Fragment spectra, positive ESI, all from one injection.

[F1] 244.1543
198.149 ... 100 C11H20NO2+ (CH2O2 lost) | 184.170 ... 51 | 199.152 ... 15 | 125.096 ... 14 C8H13O+ (C4H9NO3 lost) | 97.102 ... 12 C7H13+ (C5H9NO4 lost) | 189.112 ... 11 C9H17O4+ (C3H5N lost) | 226.143 ... 8 C12H20NO3+ (H2O lost) | 216.159 ... 8 C11H22NO3+ (CO lost) | 227.127 ... 7 | 209.153 ... 7 | 181.122 ... 6 C11H17O2+ (CH5NO2 lost) | 191.107 ... 6 C12H15O2+ (2 H2O + NH3 lost) | 107.086 ... 6 C8H11+ (C4H11NO4 lost) | 109.101 ... 5 C8H13+ (C4H9NO4 lost) | 119.086 ... 5 C9H11+ (C3H11NO4 lost) | 163.112 ... 5 C11H15O+ (CH7NO3 lost) | 133.101 ... 4 C10H13+ (C2H9NO4 lost) | 81.070 ... 4 C6H9+ (C6H13NO4 lost) | 93.070 ... 4 C7H9+ (C5H13NO4 lost) | 121.101 ... 4 C9H13+ (C3H9NO4 lost) | 173.132 ... 4 | 111.044 ... 4 | 83.086 ... 4 | 143.107 ... 3 | 217.075 ... 3 | 185.173 ... 3 | 149.096 ... 3 | 151.112 ... 3 | 95.086 ... 3 | 244.154 ... 3 C12H22NO4+ (precursor) | 191.143 ... 3 | 84.960 ... 3 | 167.107 ... 3 | 134.045 ... 3 | 180.138 ... 2 | 171.102 ... 2
-> Ion formula C12H22NO4+; adduct and structure open. Estimated probability 0.99. tR 3.1 min.

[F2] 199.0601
140.047 ... 100 C7H8O3+• | 155.070 ... 25 C8H11O3+ (CO2 lost) | 95.050 ... 21 C6H7O+ (C3H4O4 lost) | 123.044 ... 17 C7H7O2+ (C2H4O3 lost) | 141.050 ... 9 | 181.049 ... 6 C9H9O4+ (H2O lost) | 180.138 ... 5 | 199.060 ... 3 C9H11O5+ (precursor) | 156.074 ... 3 | 125.023 ... 2 C6H5O3+ (C3H6O2 lost) | 121.101 ... 2
-> [M+H]+, C9H10O5, COc1cc(C(=O)O)cc(OC)c1O, Syringic acid [level 2]. tR 2.9 min.

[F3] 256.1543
95.086 ... 100 C7H11+ (C6H11NO4 lost) | 241.143 ... 76 | 181.122 ... 62 C11H17O2+ (C2H5NO2 lost) | 221.117 ... 57 C13H17O3+ (H2O + NH3 lost) | 121.101 ... 51 C9H13+ (C4H9NO4 lost) | 129.055 ... 51 C6H9O3+ (C7H13NO lost) | 101.060 ... 49 C5H9O2+ (C8H13NO2 lost) | 239.131 ... 39 | 95.050 ... 36 C6H7O+ (C7H15NO3 lost) | 163.112 ... 34 C11H15O+ (C2H7NO3 lost) | 223.133 ... 34 | 179.107 ... 31 C11H15O2+ (C2H7NO2 lost) | 93.070 ... 28 C7H9+ (C6H13NO4 lost) | 111.081 ... 27 C7H11O+ (C6H11NO3 lost) | 141.093 ... 27 | 203.107 ... 24 C13H15O2+ (2 H2O + NH3 lost) | 99.044 ... 23 C5H7O2+ (C8H15NO2 lost) | 183.102 ... 23 C10H15O3+ (C3H7NO lost) | 119.086 ... 22 C9H11+ (C4H11NO4 lost) | 139.112 ... 22 C9H15O+ (C4H7NO3 lost) | 133.101 ... 21 C10H13+ (C3H9NO4 lost) | 149.060 ... 19 | 81.070 ... 19 C6H9+ (C7H13NO4 lost) | 151.112 ... 19 C10H15O+ (C3H7NO3 lost) | 123.082 ... 18 | 165.093 ... 18 | 193.123 ... 18 C12H17O2+ (CH5NO2 lost) | 107.087 ... 17 | 205.122 ... 17 | 109.065 ... 15 C7H9O+ (C6H13NO3 lost) | 97.065 ... 15 C6H9O+ (C7H13NO3 lost) | 175.114 ... 14 | 109.102 ... 14 C8H13+ (C5H9NO4 lost) | 107.050 ... 13 C7H7O+ (C6H15NO3 lost) | 137.096 ... 13 C9H13O+ (C4H9NO3 lost) | 137.060 ... 13 C8H9O2+ (C5H13NO2 lost)
-> Ion formula C13H22NO4+; adduct and structure open. Estimated probability 0.99. tR 3.0 min.

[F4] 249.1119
249.112 ... 100 C14H17O4+ (precursor) | 159.080 ... 23 C11H11O+ (C3H6O3 lost) | 187.075 ... 19 C12H11O2+ (C2H6O2 lost) | 105.034 ... 14 C7H5O+ (C7H12O3 lost) | 131.086 ... 13 C10H11+ (C4H6O4 lost) | 230.070 ... 12 | 189.091 ... 10 C12H13O2+ (C2H4O2 lost) | 204.078 ... 10 C12H12O3+• | 161.096 ... 9 C11H13O+ (C3H4O3 lost) | 231.101 ... 8 C14H15O3+ (H2O lost) | 129.070 ... 8 C10H9+ (C4H8O4 lost) | 171.080 ... 5 C12H11O+ (C2H6O3 lost) | 157.065 ... 5 C11H9O+ (C3H8O3 lost) | 145.101 ... 5 C11H13+ (C3H4O4 lost) | 133.101 ... 4 C10H13+ (C4H4O4 lost) | 197.012 ... 4 | 95.050 ... 4 C6H7O+ (C8H10O3 lost) | 160.084 ... 4 | 135.080 ... 4 C9H11O+ (C5H6O3 lost) | 143.085 ... 4 C11H11+ (C3H6O4 lost) | 221.117 ... 4 C13H17O3+ (CO lost) | 109.065 ... 3 C7H9O+ (C7H8O3 lost) | 188.079 ... 3 | 145.065 ... 3 C10H9O+ (C4H8O3 lost) | 105.070 ... 3 C8H9+ (C6H8O4 lost) | 99.044 ... 3 C5H7O2+ (C9H10O2 lost) | 233.153 ... 3 | 191.107 ... 3 C12H15O2+ (C2H2O2 lost) | 216.078 ... 3 C13H12O3+• | 93.070 ... 3 C7H9+ (C7H8O4 lost) | 111.081 ... 3 C7H11O+ (C7H6O3 lost) | 123.081 ... 3 C8H11O+ (C6H6O3 lost) | 107.086 ... 3 C8H11+ (C6H6O4 lost) | 163.028 ... 3 | 119.086 ... 3 C9H11+ (C5H6O4 lost) | 170.075 ... 3
-> Ion formula C14H17O4+; adduct and structure open. Estimated probability 1.00. tR 3.0 min.

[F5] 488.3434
89.060 ... 100 C4H9O2+ | 133.086 ... 96 C6H13O3+ | 177.112 ... 20 C8H17O4+ | 83.086 ... 15 | 371.227 ... 13 | 87.045 ... 11 C4H7O2+ | 134.089 ... 8 | 221.138 ... 8 C10H21O5+ | 453.306 ... 6 | 184.170 ... 6 | 90.063 ... 5 | 239.148 ... 5 C10H23O6+ | 471.316 ... 4 C22H47O10+ (NH3 lost) | 131.070 ... 4 C6H11O3+ | 175.097 ... 3 C8H15O4+ | 279.180 ... 3 | 245.222 ... 3 | 117.091 ... 3 | 372.231 ... 3 | 109.102 ... 2 | 283.175 ... 2
-> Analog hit: undecaethylene glycol | OCCOCCOCCOCCOCCOCCOCCOCCOCCOCCOCCO | [M+NH4]+ | delta -31.9898 | -O2. (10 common, 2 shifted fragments) Formula C22H46O10, [M+NH4]+. Probably two oxygens fewer; the site is not known. The link is tentative. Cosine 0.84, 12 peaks. tR 3.0 min.

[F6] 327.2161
125.096 ... 100 C8H13O+ | 107.086 ... 99 C8H11+ | 99.044 ... 70 C5H7O2+ | 109.065 ... 64 C7H9O+ | 93.070 ... 61 C7H9+ | 137.060 ... 44 C8H9O2+ (C10H22O3 lost) | 95.050 ... 39 C6H7O+ | 85.065 ... 37 C5H9O+ | 81.070 ... 37 C6H9+ | 95.086 ... 36 C7H11+ | 83.050 ... 36 C5H7O+ | 163.075 ... 35 C10H11O2+ (C8H20O3 lost) | 143.106 ... 33 C8H15O2+ (C10H16O3 lost) | 123.081 ... 33 C8H11O+ | 133.101 ... 33 C10H13+ (C8H18O5 lost) | 105.070 ... 30 C8H9+ | 127.075 ... 27 C7H11O2+ | 149.096 ... 27 C10H13O+ (C8H18O4 lost) | 163.112 ... 26 C11H15O+ (C7H16O4 lost) | 119.086 ... 25 C9H11+ | 101.060 ... 25 C5H9O2+ | 121.101 ... 24 C9H13+ | 135.080 ... 24 C9H11O+ (C9H20O4 lost) | 145.101 ... 24 C11H13+ (C7H18O5 lost) | 111.081 ... 24 C7H11O+ | 97.102 ... 23 C7H13+ | 97.065 ... 22 C6H9O+ | 99.081 ... 22 C6H11O+ | 291.200 ... 21 | 153.091 ... 20 C9H13O2+ (C9H18O3 lost) | 133.065 ... 19 C9H9O+ (C9H22O4 lost) | 109.101 ... 19 C8H13+ | 137.096 ... 19 C9H13O+ (C9H18O4 lost) | 131.086 ... 18 C10H11+ (C8H20O5 lost) | 167.107 ... 18 C10H15O2+ (C8H16O3 lost) | 91.055 ... 17 C7H7+
-> Ion C18H31O5+, likely [M+H]+ of C18H30O5; structure open. Estimated probability 0.95. tR 3.0 min.

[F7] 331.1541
151.075 ... 100 C9H11O2+ (C10H12O3 lost) | 137.060 ... 84 C8H9O2+ (C11H14O3 lost) | 227.106 ... 35 C15H15O2+ (C4H8O3 lost) | 167.070 ... 34 C9H11O3+ (C10H12O2 lost) | 189.091 ... 33 C12H13O2+ (C7H10O3 lost) | 255.101 ... 33 C16H15O3+ (C3H8O2 lost) | 287.128 ... 32 C17H19O4+ (C2H4O lost) | 163.075 ... 26 C10H11O2+ (C9H12O3 lost) | 149.060 ... 25 C9H9O2+ (C10H14O3 lost) | 109.065 ... 19 C7H9O+ | 95.050 ... 18 C6H7O+ | 285.111 ... 18 | 331.157 ... 18 C19H23O5+ (precursor) | 195.083 ... 17 | 99.044 ... 17 C5H7O2+ | 125.096 ... 16 C8H13O+ | 253.126 ... 15 | 91.055 ... 15 C7H7+ | 253.089 ... 14 | 93.070 ... 14 C7H9+ | 152.079 ... 12 | 167.145 ... 12 | 157.065 ... 11 C11H9O+ (C8H14O4 lost) | 95.086 ... 11 C7H11+ | 107.086 ... 11 C8H11+ | 119.049 ... 11 C8H7O+ | 165.091 ... 10 C10H13O2+ (C9H10O3 lost) | 135.080 ... 10 C9H11O+ (C10H12O4 lost) | 223.075 ... 9 | 313.143 ... 9 C19H21O4+ (H2O lost) | 81.070 ... 9 C6H9+ | 125.060 ... 9 C7H9O2+ | 105.070 ... 9 C8H9+ | 121.065 ... 9 C8H9O+ | 256.105 ... 9 | 111.081 ... 9 C7H11O+
-> Ion formula C19H23O5+; adduct and structure open. Estimated probability 0.93. tR 3.1 min.

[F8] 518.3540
89.060 ... 100 C4H9O2+ | 133.086 ... 47 C6H13O3+ | 131.107 ... 28 C7H15O2+ | 87.081 ... 17 C5H11O+ | 177.112 ... 16 C8H17O4+ | 175.133 ... 12 C9H19O3+ | 87.045 ... 9 C4H7O2+ | 501.327 ... 8 C23H49O11+ (NH3 lost) | 271.060 ... 7 | 117.091 ... 7 C6H13O2+ | 90.064 ... 5 | 134.089 ... 4 | 132.110 ... 3 | 502.331 ... 3 | 221.137 ... 3 | 131.071 ... 2 C6H11O3+ | 518.355 ... 2 C23H52NO11+ (precursor) | 135.117 ... 2 | 109.101 ... 2
-> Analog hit: dodecaethylene glycol | OCCOCCOCCOCCOCCOCCOCCOCCOCCOCCOCCOCCO | [M+NH4]+ | delta -46.0055 | -CH2O2. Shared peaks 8, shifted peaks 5. That gives C23H48O11 ([M+NH4]+). Treat the relationship as a lead only. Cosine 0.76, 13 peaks. tR 3.1 min.

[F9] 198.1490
198.149 ... 100 C11H20NO2+ (precursor) | 135.117 ... 33 C10H15+ (CH5NO2 lost) | 140.047 ... 31 | 152.143 ... 22 C10H18N+ (CH2O2 lost) | 95.050 ... 18 C6H7O+ (C5H13NO lost) | 107.086 ... 18 C8H11+ (C3H9NO2 lost) | 93.070 ... 18 C7H9+ (C4H11NO2 lost) | 95.086 ... 17 C7H11+ (C4H9NO2 lost) | 153.127 ... 15 C10H17O+ (CH3NO lost) | 109.102 ... 14 C8H13+ (C3H7NO2 lost) | 97.065 ... 12 C6H9O+ (C5H11NO lost) | 175.028 ... 12 | 121.101 ... 11 C9H13+ (C2H7NO2 lost) | 181.086 ... 11 | 81.070 ... 11 C6H9+ (C5H11NO2 lost) | 137.096 ... 11 C9H13O+ (C2H7NO lost) | 111.081 ... 10 C7H11O+ (C4H9NO lost) | 155.070 ... 9 | 100.076 ... 9 C5H10NO+ (C6H10O lost) | 163.112 ... 9 C11H15O+ (H2O + NH3 lost) | 83.086 ... 8 C6H11+ (C5H9NO2 lost) | 181.125 ... 8 | 111.118 ... 8 | 123.044 ... 8 | 153.091 ... 7 C9H13O2+ (C2H7N lost) | 79.056 ... 7 | 99.046 ... 7 | 180.138 ... 7 C11H18NO+ (H2O lost) | 135.082 ... 6 | 170.154 ... 6 C10H20NO+ (CO lost) | 123.082 ... 6 | 119.086 ... 6 C9H11+ (C2H9NO2 lost) | 85.065 ... 6 C5H9O+ (C6H11NO lost) | 145.101 ... 5 C11H13+ (2 H2O + NH3 lost) | 139.077 ... 5 | 83.050 ... 5 C5H7O+ (C6H13NO lost)
-> Ion formula C11H20NO2+; adduct and structure open. Estimated probability 0.98. tR 3.1 min.

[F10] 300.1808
265.143 ... 100 C15H21O4+ (H2O + NH3 lost) | 223.133 ... 68 C13H19O3+ (C2H7NO2 lost) | 283.153 ... 49 | 247.133 ... 48 C15H19O3+ (2 H2O + NH3 lost) | 99.044 ... 41 C5H7O2+ | 183.102 ... 36 C10H15O3+ (C5H11NO2 lost) | 205.122 ... 32 C13H17O2+ (C2H9NO3 lost) | 101.060 ... 23 C5H9O2+ (C10H17NO3 lost) | 266.147 ... 22 | 137.096 ... 22 C9H13O+ (C6H13NO4 lost) | 224.136 ... 12 | 165.091 ... 12 C10H13O2+ (C5H13NO3 lost) | 93.070 ... 12 C7H9+ | 107.049 ... 11 C7H7O+ (C8H19NO4 lost) | 95.086 ... 11 C7H11+ | 248.136 ... 11 | 139.075 ... 10 C8H11O2+ (C7H15NO3 lost) | 95.050 ... 10 C6H7O+ | 284.157 ... 10 | 97.065 ... 9 C6H9O+ | 155.107 ... 9 C9H15O2+ (C6H11NO3 lost) | 109.065 ... 9 C7H9O+ (C8H17NO4 lost) | 121.065 ... 9 C8H9O+ (C7H17NO4 lost) | 129.055 ... 8 C6H9O3+ (C9H17NO2 lost) | 187.111 ... 8 C13H15O+ (C2H11NO4 lost) | 111.081 ... 8 C7H11O+ (C8H15NO4 lost) | 167.106 ... 8 C10H15O2+ (C5H11NO3 lost) | 163.112 ... 8 C11H15O+ (C4H11NO4 lost) | 107.086 ... 7 C8H11+ (C7H15NO5 lost) | 109.101 ... 7 C8H13+ (C7H13NO5 lost) | 83.050 ... 7 C5H7O+ | 123.081 ... 7 C8H11O+ (C7H15NO4 lost) | 81.070 ... 7 C6H9+ | 206.126 ... 6 | 119.086 ... 6 C9H11+ (C6H15NO5 lost) | 125.060 ... 6 C7H9O2+ (C8H17NO3 lost)
-> Ion C15H26NO5+, likely [M+NH4]+ of C15H22O5; structure open. Estimated probability 0.98. tR 3.1 min.

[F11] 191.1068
109.065 ... 100 C7H9O+ (C5H6O lost) | 145.101 ... 95 C11H13+ (CH2O2 lost) | 191.106 ... 95 C12H15O2+ (precursor) | 133.101 ... 77 C10H13+ (C2H2O2 lost) | 105.070 ... 61 C8H9+ (C4H6O2 lost) | 131.086 ... 36 C10H11+ (C2H4O2 lost) | 161.060 ... 35 C10H9O2+ (C2H6 lost) | 147.117 ... 33 C11H15+ (CO2 lost) | 119.086 ... 32 C9H11+ (C3H4O2 lost) | 173.132 ... 31 | 133.065 ... 27 C9H9O+ (C3H6O lost) | 149.096 ... 27 C10H13O+ (C2H2O lost) | 107.086 ... 26 C8H11+ (C4H4O2 lost) | 135.080 ... 25 C9H11O+ (C3H4O lost) | 93.070 ... 21 C7H9+ (C5H6O2 lost) | 95.050 ... 21 C6H7O+ (C6H8O lost) | 173.096 ... 18 C12H13O+ (H2O lost) | 91.056 ... 18 | 163.112 ... 17 C11H15O+ (CO lost) | 81.070 ... 16 C6H9+ (C6H6O2 lost) | 81.034 ... 16 C5H5O+ (C7H10O lost) | 149.132 ... 14 | 121.101 ... 14 C9H13+ (C3H2O2 lost) | 146.106 ... 13 | 79.055 ... 11 C6H7+ (C6H8O2 lost) | 83.050 ... 11 C5H7O+ (C7H8O lost) | 134.105 ... 10 | 175.112 ... 9 | 95.086 ... 9 C7H11+ (C5H4O2 lost) | 110.070 ... 9 | 135.117 ... 8 C10H15+ (C2O2 lost) | 117.071 ... 8 | 107.050 ... 7 C7H7O+ (C5H8O lost) | 121.065 ... 7 C8H9O+ (C4H6O lost) | 147.080 ... 7 C10H11O+ (C2H4O lost) | 109.103 ... 6
-> Ion formula C12H15O2+; adduct and structure open. Estimated probability 1.00. tR 3.1 min.

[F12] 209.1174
99.044 ... 100 C5H7O2+ (C7H10O lost) | 191.107 ... 48 C12H15O2+ (H2O lost) | 109.065 ... 45 C7H9O+ (C5H8O2 lost) | 151.075 ... 42 C9H11O2+ (C3H6O lost) | 163.112 ... 39 C11H15O+ (CH2O2 lost) | 95.086 ... 36 C7H11+ (C5H6O3 lost) | 145.101 ... 35 C11H13+ (CH2O2 + H2O lost) | 149.060 ... 32 C9H9O2+ (C3H8O lost) | 81.034 ... 26 C5H5O+ (C7H12O2 lost) | 107.086 ... 25 C8H11+ (C4H6O3 lost) | 149.096 ... 22 C10H13O+ (C2H4O2 lost) | 133.101 ... 22 C10H13+ (C2H4O3 lost) | 93.070 ... 22 C7H9+ (C5H8O3 lost) | 95.050 ... 21 C6H7O+ (C6H10O2 lost) | 123.081 ... 20 C8H11O+ (C4H6O2 lost) | 193.122 ... 19 | 105.070 ... 17 C8H9+ (C4H8O3 lost) | 151.112 ... 17 C10H15O+ (C2H2O2 lost) | 209.117 ... 16 C12H17O3+ (precursor) | 81.070 ... 16 C6H9+ (C6H8O3 lost) | 153.091 ... 16 C9H13O2+ (C3H4O lost) | 135.080 ... 15 C9H11O+ (C3H6O2 lost) | 131.086 ... 15 C10H11+ (C2H6O3 lost) | 119.086 ... 15 C9H11+ (C3H6O3 lost) | 121.101 ... 15 C9H13+ (C3H4O3 lost) | 121.065 ... 15 C8H9O+ (C4H8O2 lost) | 173.096 ... 12 C12H13O+ (2 H2O lost) | 135.117 ... 12 C10H15+ (C2H2O3 lost) | 83.050 ... 12 C5H7O+ (C7H10O2 lost) | 147.117 ... 12 C11H15+ (CH2O3 lost) | 111.081 ... 11 C7H11O+ (C5H6O2 lost) | 91.055 ... 11 C7H7+ (C5H10O3 lost) | 177.055 ... 10 | 85.029 ... 10 C4H5O2+ (C8H12O lost) | 79.055 ... 9 C6H7+ (C6H10O3 lost) | 109.101 ... 9 C8H13+ (C4H4O3 lost)
-> Ion formula C12H17O3+; adduct and structure open. Estimated probability 1.00. tR 2.9 min.

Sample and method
Listed for the study as a whole: Homo sapiens, environmental samples
Acquired on: Orbitrap (Q-Exactive)
Preparation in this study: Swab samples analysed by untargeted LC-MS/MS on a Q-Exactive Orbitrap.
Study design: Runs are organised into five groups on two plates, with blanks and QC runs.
Material: swab
